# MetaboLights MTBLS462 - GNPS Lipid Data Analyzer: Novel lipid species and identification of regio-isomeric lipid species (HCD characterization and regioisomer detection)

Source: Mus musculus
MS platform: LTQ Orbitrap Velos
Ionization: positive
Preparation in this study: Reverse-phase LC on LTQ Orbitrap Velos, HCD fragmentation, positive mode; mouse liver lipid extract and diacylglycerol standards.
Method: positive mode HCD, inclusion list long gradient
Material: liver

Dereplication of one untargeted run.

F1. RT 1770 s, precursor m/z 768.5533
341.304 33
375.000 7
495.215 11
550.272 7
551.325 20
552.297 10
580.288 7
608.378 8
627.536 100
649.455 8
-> Ion formula C43H79NO8P+; adduct and structure open. Class: Glycerophospholipids. Estimated probability 1.00.

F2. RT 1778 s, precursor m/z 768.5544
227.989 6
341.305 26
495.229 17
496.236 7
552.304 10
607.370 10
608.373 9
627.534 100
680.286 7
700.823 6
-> Ion formula C43H79NO8P+; adduct and structure open. Class: Glycerophospholipids. Estimated probability 1.00.

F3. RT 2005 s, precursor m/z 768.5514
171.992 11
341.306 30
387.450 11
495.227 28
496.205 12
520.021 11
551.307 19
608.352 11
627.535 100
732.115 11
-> Ion formula C43H79NO8P+; adduct and structure open. Estimated probability 0.96.

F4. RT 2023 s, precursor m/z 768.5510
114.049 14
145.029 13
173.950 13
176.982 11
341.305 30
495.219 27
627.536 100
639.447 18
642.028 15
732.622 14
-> C43H79NO8P+; most likely C43H78NO8P as [M+H]+. No structure assigned. Estimated probability 0.94.

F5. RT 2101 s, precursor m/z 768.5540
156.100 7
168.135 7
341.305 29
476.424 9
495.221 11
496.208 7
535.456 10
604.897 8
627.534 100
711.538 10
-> Ion formula C43H79NO8P+; adduct and structure open. Estimated probability 1.00.

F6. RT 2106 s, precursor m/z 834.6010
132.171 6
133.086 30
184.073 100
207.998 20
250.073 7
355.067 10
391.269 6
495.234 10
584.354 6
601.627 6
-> [M+H]+ of PC 40:6, C48H84NO8P. Estimated probability 0.98.

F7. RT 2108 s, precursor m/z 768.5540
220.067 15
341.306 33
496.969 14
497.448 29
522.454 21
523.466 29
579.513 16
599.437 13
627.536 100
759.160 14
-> Ion formula C43H79NO8P+; adduct and structure open. Estimated probability 1.00.

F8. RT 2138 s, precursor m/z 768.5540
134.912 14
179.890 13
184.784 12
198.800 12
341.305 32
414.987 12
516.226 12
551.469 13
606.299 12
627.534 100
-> C43H79NO8P+; most likely C43H78NO8P as [M+H]+. No structure assigned. Class: Glycerophospholipids. Estimated probability 1.00.

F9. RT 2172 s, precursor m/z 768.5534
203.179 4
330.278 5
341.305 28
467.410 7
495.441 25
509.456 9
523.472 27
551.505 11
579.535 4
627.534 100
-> Ion formula C43H79NO8P+; adduct and structure open. Class: Glycerophospholipids. Estimated probability 1.00.

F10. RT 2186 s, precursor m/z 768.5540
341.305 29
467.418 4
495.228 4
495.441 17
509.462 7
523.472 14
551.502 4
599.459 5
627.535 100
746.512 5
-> Ion formula C43H79NO8P+; adduct and structure open. Class: Glycerophospholipids. Estimated probability 1.00.

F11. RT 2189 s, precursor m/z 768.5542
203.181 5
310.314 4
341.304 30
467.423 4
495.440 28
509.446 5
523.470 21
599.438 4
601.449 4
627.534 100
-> Ion formula C43H79NO8P+; adduct and structure open. Class: Glycerophospholipids. Estimated probability 1.00.

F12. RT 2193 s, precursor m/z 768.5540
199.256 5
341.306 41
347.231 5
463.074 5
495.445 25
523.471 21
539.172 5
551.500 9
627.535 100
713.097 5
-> Ion formula C43H79NO8P+; adduct and structure open. Class: Glycerophospholipids. Estimated probability 1.00.

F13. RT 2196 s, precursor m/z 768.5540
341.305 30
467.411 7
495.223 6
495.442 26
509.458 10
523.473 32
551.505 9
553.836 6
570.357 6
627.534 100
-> C43H79NO8P+; most likely C43H78NO8P as [M+H]+. No structure assigned. Estimated probability 1.00.

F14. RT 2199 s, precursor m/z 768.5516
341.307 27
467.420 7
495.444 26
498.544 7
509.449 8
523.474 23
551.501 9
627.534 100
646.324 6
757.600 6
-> C43H79NO8P+; most likely C43H78NO8P as [M+H]+. No structure assigned. Estimated probability 1.00.

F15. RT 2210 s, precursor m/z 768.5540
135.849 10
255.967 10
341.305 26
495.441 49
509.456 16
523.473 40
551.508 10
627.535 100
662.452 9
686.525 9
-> Ion formula C43H79NO8P+; adduct and structure open. Class: Glycerophospholipids. Estimated probability 0.98.

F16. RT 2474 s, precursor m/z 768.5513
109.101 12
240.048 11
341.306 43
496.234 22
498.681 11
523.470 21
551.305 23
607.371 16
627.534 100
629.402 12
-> Ion formula C43H79NO8P+; adduct and structure open. Class: Glycerophospholipids. Estimated probability 1.00.
